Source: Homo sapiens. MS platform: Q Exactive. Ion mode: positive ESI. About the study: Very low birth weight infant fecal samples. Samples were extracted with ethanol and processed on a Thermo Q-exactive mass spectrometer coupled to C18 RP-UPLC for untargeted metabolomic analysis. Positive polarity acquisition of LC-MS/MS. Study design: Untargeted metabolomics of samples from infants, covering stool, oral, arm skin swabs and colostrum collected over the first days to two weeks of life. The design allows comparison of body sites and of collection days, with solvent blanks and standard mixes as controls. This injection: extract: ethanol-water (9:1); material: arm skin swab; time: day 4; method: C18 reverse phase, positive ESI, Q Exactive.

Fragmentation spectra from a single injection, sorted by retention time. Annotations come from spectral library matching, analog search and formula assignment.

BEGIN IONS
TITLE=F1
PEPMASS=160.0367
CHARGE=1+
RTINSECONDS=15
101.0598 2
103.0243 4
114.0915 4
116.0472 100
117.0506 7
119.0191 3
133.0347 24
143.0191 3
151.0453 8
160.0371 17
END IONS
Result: Likely formula C7H7NO2 ([M+Na]+, ion C7H7NNaO2+). Confidence 0.95.
Structure candidates for C7H7NO2 [M+Na]+, most likely first: Trigonelline, C[n+]1cccc(C(=O)[O-])c1: 15% | 2-Pyridylacetic acid, O=C(O)Cc1ccccn1: 11% | phenylcarbamic acid, O=C(O)Nc1ccccc1: 6% | not listed: 68%
Fragment ions: 160.0371 C7H7NNaO2+ precursor | 116.0472 C6H7NNa+ loss of CO2

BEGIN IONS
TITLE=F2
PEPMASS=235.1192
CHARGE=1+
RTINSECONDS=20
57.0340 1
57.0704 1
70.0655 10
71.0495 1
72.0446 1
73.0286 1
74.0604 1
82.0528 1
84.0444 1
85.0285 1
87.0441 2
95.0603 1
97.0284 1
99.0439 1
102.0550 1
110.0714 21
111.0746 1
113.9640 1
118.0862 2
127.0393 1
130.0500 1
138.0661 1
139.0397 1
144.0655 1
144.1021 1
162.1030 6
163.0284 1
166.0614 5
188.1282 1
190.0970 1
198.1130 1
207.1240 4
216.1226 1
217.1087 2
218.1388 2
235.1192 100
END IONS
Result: Level 3: C11H14N4O2 | [M+H]+ | Cyclo(his-pro) or isomer | c1ncc(CC2NC(=O)C3CCCN3C2=O)[nH]1.
Fragment ions: 235.1192 C11H15N4O2+ precursor | 217.1087 C11H13N4O+ loss of H2O | 207.1240 C10H15N4O+ loss of CO | 190.0970 C10H12N3O+ loss of CH3NO | 166.0614 C7H8N3O2+ loss of C4H7N | 162.1030 C9H12N3+ loss of C2H3NO2 | 138.0661 C6H8N3O+ loss of C5H7NO | 110.0714 C5H8N3+ loss of C6H7NO2 | 70.0655 C4H8N+ loss of C7H7N3O2

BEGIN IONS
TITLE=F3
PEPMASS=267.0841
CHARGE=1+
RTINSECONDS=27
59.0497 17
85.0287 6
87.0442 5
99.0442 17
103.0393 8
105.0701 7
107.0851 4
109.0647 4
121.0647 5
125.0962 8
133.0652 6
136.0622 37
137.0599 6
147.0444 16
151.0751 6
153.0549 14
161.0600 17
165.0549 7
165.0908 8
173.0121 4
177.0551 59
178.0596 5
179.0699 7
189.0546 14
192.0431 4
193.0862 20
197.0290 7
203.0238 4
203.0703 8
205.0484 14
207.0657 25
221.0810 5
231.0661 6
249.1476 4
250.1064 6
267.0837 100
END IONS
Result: The ion is C11H16NaO6+. This ion alone may not settle the call. Confidence 0.95.
Fragment ions: 267.0837 C11H16NaO6+ precursor | 207.0657 C11H11O4+ loss of H5NaO2 | 193.0862 C11H13O3+ loss of H3NaO3 | 189.0546 C11H9O3+ loss of H7NaO3 | 179.0699 C10H11O3+ loss of CH5NaO3 | 177.0551 C10H9O3+ loss of CH7NaO3 | 165.0908 C10H13O2+ loss of CH3NaO4 | 165.0549 C9H9O3+ loss of C2H7NaO3 | 161.0600 C10H9O2+ loss of CH7NaO4 | 153.0549 C8H9O3+ loss of C3H7NaO3 | 151.0751 C9H11O2+ loss of C2H5NaO4 | 147.0444 C9H7O2+ loss of C2H9NaO4 | 137.0599 C8H9O2+ loss of C3H7NaO4 | 133.0652 C9H9O+ loss of C2H7NaO5 | 121.0647 C8H9O+ loss of C3H7NaO5 | 109.0647 C7H9O+ loss of C4H7NaO5 | 107.0851 C8H11+ loss of C3H5NaO6 | 105.0701 C8H9+ loss of C3H7NaO6 | 103.0393 C4H7O3+ loss of C7H9NaO3 | 99.0442 C5H7O2+ loss of C6H9NaO4 | 87.0442 C4H7O2+ loss of C7H9NaO4 | 85.0287 C4H5O2+ loss of C7H11NaO4 | 59.0497 C3H7O+

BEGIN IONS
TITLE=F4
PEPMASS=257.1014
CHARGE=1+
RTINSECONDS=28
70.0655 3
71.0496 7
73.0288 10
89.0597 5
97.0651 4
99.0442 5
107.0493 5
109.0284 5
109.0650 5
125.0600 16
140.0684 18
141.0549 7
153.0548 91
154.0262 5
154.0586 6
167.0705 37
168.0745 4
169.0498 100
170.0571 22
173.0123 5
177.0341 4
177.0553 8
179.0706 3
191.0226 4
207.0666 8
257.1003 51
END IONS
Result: Best ion formula, uncertain: C12H17O6+. Confidence 0.56.
Fragment ions: 257.1003 C12H17O6+ precursor | 207.0666 C11H11O4+ loss of CH6O2 | 177.0553 C10H9O3+ loss of C2H8O3 | 170.0571 C8H10O4+• | 169.0498 C8H9O4+ loss of C4H8O2 | 167.0705 C9H11O3+ loss of C3H6O3 | 153.0548 C8H9O3+ loss of C4H8O3 | 141.0549 C7H9O3+ loss of C5H8O3 | 125.0600 C7H9O2+ loss of C5H8O4 | 109.0650 C7H9O+ loss of C5H8O5 | 109.0284 C6H5O2+ loss of C6H12O4 | 107.0493 C7H7O+ loss of C5H10O5 | 99.0442 C5H7O2+ loss of C7H10O4 | 89.0597 C4H9O2+ loss of C8H8O4 | 73.0288 C3H5O2+ loss of C9H12O4 | 71.0496 C4H7O+ loss of C8H10O5

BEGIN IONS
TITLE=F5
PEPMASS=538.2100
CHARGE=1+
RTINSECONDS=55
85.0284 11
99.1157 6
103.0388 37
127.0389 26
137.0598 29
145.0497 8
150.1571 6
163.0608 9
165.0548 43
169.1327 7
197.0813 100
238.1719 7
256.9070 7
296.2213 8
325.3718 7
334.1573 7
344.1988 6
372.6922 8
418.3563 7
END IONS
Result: Likely formula C22H32O14 ([M+NH4]+, ion C22H36NO14+). Confidence 0.96.
Fragment ions: 296.2213 C17H30NO3+ | 197.0813 C10H13O4+ | 165.0548 C9H9O3+ | 163.0608 C6H11O5+ | 145.0497 C6H9O4+ | 137.0598 C8H9O2+ | 127.0389 C6H7O3+ | 103.0388 C4H7O3+ | 85.0284 C4H5O2+

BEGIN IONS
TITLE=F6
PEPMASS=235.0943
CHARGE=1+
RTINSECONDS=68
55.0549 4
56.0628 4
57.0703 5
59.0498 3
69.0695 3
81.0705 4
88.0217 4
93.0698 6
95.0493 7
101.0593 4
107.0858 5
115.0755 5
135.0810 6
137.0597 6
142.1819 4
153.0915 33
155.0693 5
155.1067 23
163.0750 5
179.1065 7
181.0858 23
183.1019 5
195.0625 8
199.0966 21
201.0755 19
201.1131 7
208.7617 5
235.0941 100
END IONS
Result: The ion is C11H16NaO4+. This ion alone may not settle the call. Confidence 0.92.
Fragment ions: 235.0941 C11H16NaO4+ precursor | 199.0966 C10H15O4+ loss of CHNa | 195.0625 C8H12NaO4+ loss of C3H4 | 183.1019 C10H15O3+ loss of CHNaO | 181.0858 C10H13O3+ loss of CH3NaO | 163.0750 C10H11O2+ loss of CH5NaO2 | 155.1067 C9H15O2+ loss of C2HNaO2 | 153.0915 C9H13O2+ loss of C2H3NaO2 | 137.0597 C8H9O2+ loss of C3H7NaO2 | 135.0810 C9H11O+ loss of C2H5NaO3 | 115.0755 C6H11O2+ loss of C5H5NaO2 | 107.0858 C8H11+ loss of C3H5NaO4 | 101.0593 C5H9O2+ loss of C6H7NaO2 | 95.0493 C6H7O+ loss of C5H9NaO3 | 93.0698 C7H9+ loss of C4H7NaO4 | 81.0705 C6H9+ loss of C5H7NaO4 | 69.0695 C5H9+ loss of C6H7NaO4 | 59.0498 C3H7O+ loss of C8H9NaO3 | 57.0703 C4H9+ loss of C7H7NaO4 | 55.0549 C4H7+ loss of C7H9NaO4

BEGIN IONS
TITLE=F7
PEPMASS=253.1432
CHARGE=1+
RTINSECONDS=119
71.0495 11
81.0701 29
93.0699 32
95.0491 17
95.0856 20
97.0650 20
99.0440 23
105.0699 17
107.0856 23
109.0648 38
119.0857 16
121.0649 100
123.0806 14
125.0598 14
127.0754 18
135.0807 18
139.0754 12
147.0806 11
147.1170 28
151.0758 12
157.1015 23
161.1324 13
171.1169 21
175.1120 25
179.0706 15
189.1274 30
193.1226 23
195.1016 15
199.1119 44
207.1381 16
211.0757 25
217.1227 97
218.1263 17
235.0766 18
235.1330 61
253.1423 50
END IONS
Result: The ion is C14H21O4+. Confidence 1.00.
Fragment ions: 253.1423 C14H21O4+ precursor | 235.1330 C14H19O3+ loss of H2O | 217.1227 C14H17O2+ loss of 2 H2O | 207.1381 C13H19O2+ loss of CH2O2 | 199.1119 C14H15O+ loss of 3 H2O | 195.1016 C11H15O3+ loss of C3H6O | 193.1226 C12H17O2+ loss of C2H4O2 | 189.1274 C13H17O+ loss of CH2O2 + H2O | 179.0706 C10H11O3+ loss of C4H10O | 175.1120 C12H15O+ loss of C2H6O3 | 171.1169 C13H15+ loss of CH6O4 | 161.1324 C12H17+ loss of C2H4O4 | 157.1015 C12H13+ loss of C2H8O4 | 151.0758 C9H11O2+ loss of C5H10O2 | 147.1170 C11H15+ loss of C3H6O4 | 147.0806 C10H11O+ loss of C4H10O3 | 139.0754 C8H11O2+ loss of C6H10O2 | 135.0807 C9H11O+ loss of C5H10O3 | 127.0754 C7H11O2+ loss of C7H10O2 | 125.0598 C7H9O2+ loss of C7H12O2 | 121.0649 C8H9O+ loss of C6H12O3 | 119.0857 C9H11+ loss of C5H10O4 | 109.0648 C7H9O+ loss of C7H12O3 | 107.0856 C8H11+ loss of C6H10O4 | 105.0699 C8H9+ loss of C6H12O4 | 99.0440 C5H7O2+ loss of C9H14O2 | 97.0650 C6H9O+ loss of C8H12O3 | 95.0856 C7H11+ loss of C7H10O4 | 95.0491 C6H7O+ loss of C8H14O3 | 93.0699 C7H9+ loss of C7H12O4 | 81.0701 C6H9+ loss of C8H12O4 | 71.0495 C4H7O+ loss of C10H14O3

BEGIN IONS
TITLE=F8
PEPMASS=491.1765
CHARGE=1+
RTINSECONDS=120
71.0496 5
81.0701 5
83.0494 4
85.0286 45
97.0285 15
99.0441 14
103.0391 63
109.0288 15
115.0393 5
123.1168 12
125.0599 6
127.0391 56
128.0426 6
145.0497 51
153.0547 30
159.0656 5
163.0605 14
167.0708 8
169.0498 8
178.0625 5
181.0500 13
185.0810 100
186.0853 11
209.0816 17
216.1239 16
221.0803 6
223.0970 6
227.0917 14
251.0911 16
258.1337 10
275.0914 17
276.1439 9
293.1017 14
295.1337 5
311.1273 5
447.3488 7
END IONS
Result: Likely formula C21H30O13 ([M+H]+, ion C21H31O13+). Class: Saccharolipids. Confidence 0.99.
Structure candidates for C21H30O13 [M+H]+, most likely first: COc1cc(OC2OC(COC(=O)CC(C)(O)CC(=O)O)C(O)C(O)C2O)cc(OC)c1OC (in silico): 21% | not listed: 79%
Fragment ions: 311.1273 C19H19O4+ loss of C2H12O9 | 295.1337 C19H19O3+ loss of C2H12O10 | 293.1017 C15H17O6+ loss of C6H14O7 | 251.0911 C13H15O5+ | 227.0917 C11H15O5+ | 223.0970 C12H15O4+ | 221.0803 C12H13O4+ | 209.0816 C11H13O4+ | 185.0810 C9H13O4+ | 181.0500 C9H9O4+ | 169.0498 C8H9O4+ | 167.0708 C9H11O3+ | 163.0605 C6H11O5+ | 159.0656 C7H11O4+ | 153.0547 C8H9O3+ | 145.0497 C6H9O4+ | 127.0391 C6H7O3+ | 125.0599 C7H9O2+ | 123.1168 C9H15+ | 115.0393 C5H7O3+ | 109.0288 C6H5O2+ | 103.0391 C4H7O3+ | 99.0441 C5H7O2+ | 97.0285 C5H5O2+ | 85.0286 C4H5O2+ | 83.0494 C5H7O+ | 81.0701 C6H9+ | 71.0496 C4H7O+

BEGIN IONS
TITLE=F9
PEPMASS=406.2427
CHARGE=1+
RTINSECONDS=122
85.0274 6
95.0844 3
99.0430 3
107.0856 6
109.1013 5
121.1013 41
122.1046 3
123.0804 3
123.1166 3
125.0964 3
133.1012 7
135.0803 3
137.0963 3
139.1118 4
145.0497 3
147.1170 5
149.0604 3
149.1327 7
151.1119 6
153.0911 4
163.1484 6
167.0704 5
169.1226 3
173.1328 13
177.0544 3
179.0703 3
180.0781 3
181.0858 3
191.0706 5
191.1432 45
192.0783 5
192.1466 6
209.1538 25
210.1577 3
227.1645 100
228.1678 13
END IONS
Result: Likely formula C19H32O8 ([M+NH4]+, ion C19H36NO8+). Confidence 0.97.
Fragment ions: 227.1645 C13H23O3+ loss of C6H13NO5 | 209.1538 C13H21O2+ loss of C6H15NO6 | 191.1432 C13H19O+ | 191.0706 C11H11O3+ | 173.1328 C13H17+ | 167.0704 C9H11O3+ | 163.1484 C12H19+ | 151.1119 C10H15O+ | 149.1327 C11H17+ | 147.1170 C11H15+ | 139.1118 C9H15O+ | 133.1012 C10H13+ | 109.1013 C8H13+ | 107.0856 C8H11+ | 85.0274 C4H5O2+

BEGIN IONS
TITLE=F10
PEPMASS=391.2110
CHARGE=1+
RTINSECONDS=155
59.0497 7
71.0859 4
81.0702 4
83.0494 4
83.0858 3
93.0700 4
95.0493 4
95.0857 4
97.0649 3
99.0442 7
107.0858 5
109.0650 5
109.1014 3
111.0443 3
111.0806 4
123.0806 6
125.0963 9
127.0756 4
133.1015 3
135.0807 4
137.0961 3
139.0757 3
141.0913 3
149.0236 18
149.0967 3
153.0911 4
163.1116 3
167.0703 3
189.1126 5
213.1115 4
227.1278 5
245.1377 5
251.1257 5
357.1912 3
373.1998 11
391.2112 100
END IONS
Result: The ion is C22H31O6+. Confidence 1.00.
Fragment ions: 391.2112 C22H31O6+ precursor | 373.1998 C22H29O5+ loss of H2O | 245.1377 C12H21O5+ loss of C10H10O | 227.1278 C12H19O4+ loss of C10H12O2 | 213.1115 C11H17O4+ loss of C11H14O2 | 189.1126 C9H17O4+ | 167.0703 C9H11O3+ | 163.1116 C11H15O+ | 153.0911 C9H13O2+ | 149.0967 C10H13O+ | 149.0236 C8H5O3+ | 141.0913 C8H13O2+ | 139.0757 C8H11O2+ | 137.0961 C9H13O+ | 135.0807 C9H11O+ | 133.1015 C10H13+ | 127.0756 C7H11O2+ | 111.0806 C7H11O+ | 111.0443 C6H7O2+ | 109.1014 C8H13+ | 109.0650 C7H9O+ | 107.0858 C8H11+ | 99.0442 C5H7O2+ | 97.0649 C6H9O+ | 95.0857 C7H11+ | 95.0493 C6H7O+ | 93.0700 C7H9+ | 83.0858 C6H11+ | 83.0494 C5H7O+ | 81.0702 C6H9+ | 71.0859 C5H11+ | 59.0497 C3H7O+

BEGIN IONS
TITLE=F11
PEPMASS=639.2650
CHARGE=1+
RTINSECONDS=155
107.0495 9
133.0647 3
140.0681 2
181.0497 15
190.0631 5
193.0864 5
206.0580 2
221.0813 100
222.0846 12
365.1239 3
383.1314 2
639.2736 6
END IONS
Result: Formula only (level 4): C35H37F3N2O6, [M+H]+.

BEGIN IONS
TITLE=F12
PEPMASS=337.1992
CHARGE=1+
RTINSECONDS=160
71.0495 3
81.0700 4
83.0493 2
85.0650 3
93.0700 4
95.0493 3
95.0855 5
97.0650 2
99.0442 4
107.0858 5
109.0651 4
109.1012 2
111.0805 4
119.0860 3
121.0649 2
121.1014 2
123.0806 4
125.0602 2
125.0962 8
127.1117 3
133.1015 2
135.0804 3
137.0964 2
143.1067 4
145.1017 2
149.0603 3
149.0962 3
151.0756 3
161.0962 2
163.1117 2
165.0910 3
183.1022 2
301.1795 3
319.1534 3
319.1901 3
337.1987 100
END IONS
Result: Formula only (level 4): ion C19H29O5+; adduct uncertain.
Fragment ions: 337.1987 C19H29O5+ precursor | 319.1901 C19H27O4+ loss of H2O | 301.1795 C19H25O3+ loss of 2 H2O | 183.1022 C10H15O3+ loss of C9H14O2 | 165.0910 C10H13O2+ loss of C9H16O3 | 163.1117 C11H15O+ loss of C8H14O4 | 161.0962 C11H13O+ loss of C8H16O4 | 151.0756 C9H11O2+ loss of C10H18O3 | 149.0962 C10H13O+ loss of C9H16O4 | 149.0603 C9H9O2+ loss of C10H20O3 | 145.1017 C11H13+ loss of C8H16O5 | 143.1067 C8H15O2+ loss of C11H14O3 | 137.0964 C9H13O+ | 135.0804 C9H11O+ | 133.1015 C10H13+ | 127.1117 C8H15O+ | 125.0602 C7H9O2+ | 121.0649 C8H9O+ | 119.0860 C9H11+ | 111.0805 C7H11O+ | 109.1012 C8H13+ | 109.0651 C7H9O+ | 107.0858 C8H11+ | 99.0442 C5H7O2+ | 97.0650 C6H9O+ | 95.0855 C7H11+ | 95.0493 C6H7O+ | 93.0700 C7H9+ | 85.0650 C5H9O+ | 83.0493 C5H7O+ | 81.0700 C6H9+ | 71.0495 C4H7O+

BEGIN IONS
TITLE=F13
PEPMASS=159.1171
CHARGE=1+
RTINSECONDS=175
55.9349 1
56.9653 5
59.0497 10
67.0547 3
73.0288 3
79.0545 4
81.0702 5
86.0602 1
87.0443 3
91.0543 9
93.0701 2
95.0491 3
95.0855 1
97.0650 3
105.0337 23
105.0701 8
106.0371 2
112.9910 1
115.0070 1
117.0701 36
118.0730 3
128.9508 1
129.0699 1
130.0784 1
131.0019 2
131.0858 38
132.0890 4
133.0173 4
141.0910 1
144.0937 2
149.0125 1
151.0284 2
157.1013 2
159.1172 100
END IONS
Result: The ion is C12H15+. Possibly formed in the source. Confidence 0.94.
Fragment ions: 159.1172 C12H15+ precursor | 131.0858 C10H11+ loss of C2H4 | 117.0701 C9H9+ loss of C3H6 | 105.0701 C8H9+ loss of C4H6 | 93.0701 C7H9+ loss of C5H6 | 91.0543 C7H7+ loss of C5H8 | 81.0702 C6H9+ loss of C6H6 | 79.0545 C6H7+ loss of C6H8 | 67.0547 C5H7+ loss of C7H8

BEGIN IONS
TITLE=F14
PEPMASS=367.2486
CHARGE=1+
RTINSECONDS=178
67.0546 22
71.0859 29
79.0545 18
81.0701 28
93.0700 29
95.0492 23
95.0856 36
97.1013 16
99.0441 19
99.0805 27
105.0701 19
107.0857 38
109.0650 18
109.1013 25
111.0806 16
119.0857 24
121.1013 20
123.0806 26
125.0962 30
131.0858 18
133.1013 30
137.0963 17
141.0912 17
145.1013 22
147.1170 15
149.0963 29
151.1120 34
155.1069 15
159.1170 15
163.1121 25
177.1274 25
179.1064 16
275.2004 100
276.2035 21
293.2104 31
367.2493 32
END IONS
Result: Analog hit: FA 18:2;O3 | [M+H-H2O]+ | delta +56.0262 | +C3H4O. (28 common, 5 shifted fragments) Ion formula C21H35O5+. The formula is firmer than the structure.
Fragment ions: 367.2493 C21H35O5+ precursor | 293.2104 C18H29O3+ loss of C3H6O2 | 275.2004 C18H27O2+ loss of C3H8O3 | 179.1064 C11H15O2+ loss of C10H20O3 | 177.1274 C12H17O+ loss of C9H18O4 | 163.1121 C11H15O+ | 159.1170 C12H15+ | 151.1120 C10H15O+ | 149.0963 C10H13O+ | 147.1170 C11H15+ | 145.1013 C11H13+ | 137.0963 C9H13O+ | 133.1013 C10H13+ | 131.0858 C10H11+ | 119.0857 C9H11+ | 111.0806 C7H11O+ | 109.1013 C8H13+ | 109.0650 C7H9O+ | 107.0857 C8H11+ | 105.0701 C8H9+ | 97.1013 C7H13+ | 95.0856 C7H11+ | 95.0492 C6H7O+ | 93.0700 C7H9+ | 81.0701 C6H9+ | 79.0545 C6H7+ | 67.0546 C5H7+

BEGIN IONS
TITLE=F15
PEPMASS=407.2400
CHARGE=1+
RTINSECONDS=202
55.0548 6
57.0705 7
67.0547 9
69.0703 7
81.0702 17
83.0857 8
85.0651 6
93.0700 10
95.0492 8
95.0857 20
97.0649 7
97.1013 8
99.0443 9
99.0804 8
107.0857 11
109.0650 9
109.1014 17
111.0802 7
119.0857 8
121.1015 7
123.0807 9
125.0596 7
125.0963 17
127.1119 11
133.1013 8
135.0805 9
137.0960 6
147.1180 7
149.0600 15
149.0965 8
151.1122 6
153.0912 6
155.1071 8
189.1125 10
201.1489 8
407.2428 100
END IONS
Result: Formula C21H36O6 ([M+Na]+), rings plus double bonds: 4. No structure assigned.
Fragment ions: 407.2428 C21H36NaO6+ precursor | 201.1489 C11H21O3+ | 189.1125 C9H17O4+ | 155.1071 C9H15O2+ | 153.0912 C9H13O2+ | 151.1122 C10H15O+ | 149.0965 C10H13O+ | 149.0600 C9H9O2+ | 147.1180 C11H15+ | 137.0960 C9H13O+ | 135.0805 C9H11O+ | 133.1013 C10H13+ | 127.1119 C8H15O+ | 125.0596 C7H9O2+ | 119.0857 C9H11+ | 111.0802 C7H11O+ | 109.1014 C8H13+ | 109.0650 C7H9O+ | 107.0857 C8H11+ | 99.0804 C6H11O+ | 99.0443 C5H7O2+ | 97.1013 C7H13+ | 97.0649 C6H9O+ | 95.0857 C7H11+ | 95.0492 C6H7O+ | 93.0700 C7H9+ | 85.0651 C5H9O+ | 83.0857 C6H11+ | 81.0702 C6H9+ | 69.0703 C5H9+ | 67.0547 C5H7+ | 57.0705 C4H9+ | 55.0548 C4H7+

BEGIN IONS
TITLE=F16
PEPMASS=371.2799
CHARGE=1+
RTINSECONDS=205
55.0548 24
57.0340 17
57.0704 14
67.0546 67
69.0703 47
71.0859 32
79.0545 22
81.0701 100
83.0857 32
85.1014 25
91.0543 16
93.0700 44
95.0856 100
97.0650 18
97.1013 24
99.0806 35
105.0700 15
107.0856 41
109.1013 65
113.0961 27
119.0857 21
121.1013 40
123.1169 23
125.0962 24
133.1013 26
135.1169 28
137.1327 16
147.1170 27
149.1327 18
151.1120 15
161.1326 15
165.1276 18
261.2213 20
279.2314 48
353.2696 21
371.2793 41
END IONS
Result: The ion is C21H39O5+. Confidence 0.99.
Fragment ions: 371.2793 C21H39O5+ precursor | 353.2696 C21H37O4+ loss of H2O | 279.2314 C18H31O2+ loss of C3H8O3 | 261.2213 C18H29O+ loss of C3H10O4 | 165.1276 C11H17O+ | 161.1326 C12H17+ | 151.1120 C10H15O+ | 149.1327 C11H17+ | 147.1170 C11H15+ | 137.1327 C10H17+ | 135.1169 C10H15+ | 133.1013 C10H13+ | 123.1169 C9H15+ | 119.0857 C9H11+ | 113.0961 C7H13O+ | 109.1013 C8H13+ | 107.0856 C8H11+ | 105.0700 C8H9+ | 99.0806 C6H11O+ | 97.1013 C7H13+ | 97.0650 C6H9O+ | 95.0856 C7H11+ | 93.0700 C7H9+ | 91.0543 C7H7+ | 85.1014 C6H13+ | 83.0857 C6H11+ | 81.0701 C6H9+ | 79.0545 C6H7+ | 71.0859 C5H11+ | 69.0703 C5H9+ | 67.0546 C5H7+ | 57.0704 C4H9+ | 57.0340 C3H5O+ | 55.0548 C4H7+

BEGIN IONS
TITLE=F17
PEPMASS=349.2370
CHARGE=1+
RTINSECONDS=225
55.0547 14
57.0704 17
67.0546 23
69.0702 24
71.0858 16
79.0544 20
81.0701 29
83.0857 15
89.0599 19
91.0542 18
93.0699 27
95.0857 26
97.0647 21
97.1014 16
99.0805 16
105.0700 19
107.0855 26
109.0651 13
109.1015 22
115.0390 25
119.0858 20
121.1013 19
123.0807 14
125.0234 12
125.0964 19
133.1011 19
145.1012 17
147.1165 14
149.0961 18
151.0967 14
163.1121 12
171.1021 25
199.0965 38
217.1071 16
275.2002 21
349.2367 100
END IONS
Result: The ion is C21H33O4+. Confidence 0.99.
Fragment ions: 349.2367 C21H33O4+ precursor | 275.2002 C18H27O2+ loss of C3H6O2 | 199.0965 C10H15O4+ loss of C11H18 | 171.1021 C9H15O3+ loss of C12H18O | 163.1121 C11H15O+ loss of C10H18O3 | 151.0967 C6H15O4+ loss of C15H18 | 149.0961 C10H13O+ | 147.1165 C11H15+ | 145.1012 C11H13+ | 133.1011 C10H13+ | 125.0234 C6H5O3+ | 119.0858 C9H11+ | 115.0390 C5H7O3+ | 109.1015 C8H13+ | 109.0651 C7H9O+ | 107.0855 C8H11+ | 105.0700 C8H9+ | 99.0805 C6H11O+ | 97.1014 C7H13+ | 97.0647 C6H9O+ | 95.0857 C7H11+ | 93.0699 C7H9+ | 91.0542 C7H7+ | 83.0857 C6H11+ | 81.0701 C6H9+ | 79.0544 C6H7+ | 71.0858 C5H11+ | 69.0702 C5H9+ | 67.0546 C5H7+ | 57.0704 C4H9+ | 55.0547 C4H7+

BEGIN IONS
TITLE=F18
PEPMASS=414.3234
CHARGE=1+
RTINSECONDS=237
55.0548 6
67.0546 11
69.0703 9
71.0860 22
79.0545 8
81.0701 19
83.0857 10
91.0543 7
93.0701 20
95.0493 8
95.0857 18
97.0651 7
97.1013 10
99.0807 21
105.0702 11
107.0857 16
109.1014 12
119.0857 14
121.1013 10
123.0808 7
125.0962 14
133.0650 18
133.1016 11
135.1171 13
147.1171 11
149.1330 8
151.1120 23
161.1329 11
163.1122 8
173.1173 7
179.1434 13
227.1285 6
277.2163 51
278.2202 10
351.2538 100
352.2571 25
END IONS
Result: Likely formula C23H40O5 ([M+NH4]+, ion C23H44NO5+). Confidence 0.93.
Fragment ions: 351.2538 C21H35O4+ loss of C2H9NO | 227.1285 C12H19O4+ loss of C11H25NO | 179.1434 C12H19O+ | 173.1173 C9H17O3+ | 163.1122 C11H15O+ | 161.1329 C12H17+ | 151.1120 C10H15O+ | 149.1330 C11H17+ | 147.1171 C11H15+ | 135.1171 C10H15+ | 133.1016 C10H13+ | 133.0650 C9H9O+ | 119.0857 C9H11+ | 109.1014 C8H13+ | 107.0857 C8H11+ | 105.0702 C8H9+ | 99.0807 C6H11O+ | 97.1013 C7H13+ | 97.0651 C6H9O+ | 95.0857 C7H11+ | 95.0493 C6H7O+ | 93.0701 C7H9+ | 91.0543 C7H7+ | 83.0857 C6H11+ | 81.0701 C6H9+ | 79.0545 C6H7+ | 71.0860 C5H11+ | 69.0703 C5H9+ | 67.0546 C5H7+ | 55.0548 C4H7+
